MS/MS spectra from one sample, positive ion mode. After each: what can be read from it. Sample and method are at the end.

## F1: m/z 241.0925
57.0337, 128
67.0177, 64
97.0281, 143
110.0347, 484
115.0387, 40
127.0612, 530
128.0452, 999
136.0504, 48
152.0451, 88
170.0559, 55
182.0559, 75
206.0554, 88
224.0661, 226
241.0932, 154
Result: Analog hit: Acadesine | N=C(O)c1ncn(C2OC(CO)C(O)C2O)c1N | [M+H]+ | delta -18.0106 | -H2O. Ion formula C9H13N4O4+. The formula is firmer than the structure. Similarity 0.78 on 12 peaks. It comes off at 7.1 min.
Peak assignments: 57.0337 C3H5O+ loss of C6H8N4O3; 67.0177 C4H3O+ loss of C5H10N4O3; 97.0281 C5H5O2+ loss of C4H8N4O2; 110.0347 C4H4N3O+ loss of C5H9NO3; 115.0387 C5H7O3+ loss of C4H6N4O; 127.0612 C4H7N4O+ loss of C5H6O3; 128.0452 C4H6N3O2+ loss of C5H7NO2; 136.0504 C6H6N3O+ loss of C3H7NO3; 152.0451 C6H6N3O2+ loss of C3H7NO2; 170.0559 C6H8N3O3+ loss of C3H5NO; 206.0554 C9H8N3O3+ loss of H2O + NH3; 224.0661 C9H10N3O4+ loss of NH3; 241.0932 precursor

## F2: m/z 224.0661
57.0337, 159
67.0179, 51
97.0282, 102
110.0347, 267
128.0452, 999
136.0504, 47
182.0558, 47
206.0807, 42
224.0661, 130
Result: The ion is C9H10N3O4+. Possibly an in-source product of F1. It comes off at 7.1 min.
Peak assignments: 57.0337 C3H5O+ loss of C6H5N3O3; 67.0179 C4H3O+ loss of C5H7N3O3; 97.0282 C5H5O2+ loss of C4H5N3O2; 110.0347 C4H4N3O+ loss of C5H6O3; 128.0452 C4H6N3O2+ loss of C5H4O2; 136.0504 C6H6N3O+ loss of C3H4O3; 182.0558 C7H8N3O3+ loss of C2H2O; 224.0661 precursor

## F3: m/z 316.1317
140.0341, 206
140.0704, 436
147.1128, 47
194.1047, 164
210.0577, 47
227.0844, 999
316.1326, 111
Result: Formula only (level 4): C13H21N3O4S, [M+H]+. It comes off at 7.1 min.
Peak assignments: 140.0341 C6H6NO3+ loss of C7H16N2OS; 140.0704 C7H10NO2+ loss of C6H12N2O2S; 147.1128 C6H15N2O2+ loss of C7H7NO2S; 194.1047 C10H14N2O2+•; 210.0577 C10H12NO2S+ loss of C3H10N2O2; 227.0844 C10H15N2O2S+ loss of C3H7NO2; 316.1326 precursor

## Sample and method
Source: Homo sapiens
Preparation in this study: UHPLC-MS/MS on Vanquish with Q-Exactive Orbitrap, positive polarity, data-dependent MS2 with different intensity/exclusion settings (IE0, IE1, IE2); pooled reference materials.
Material: urine
Treatment: smokers
Method: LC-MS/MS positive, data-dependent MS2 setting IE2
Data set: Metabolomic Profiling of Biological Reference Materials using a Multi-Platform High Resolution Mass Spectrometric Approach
Keywords: Metabolomics, Biofluid
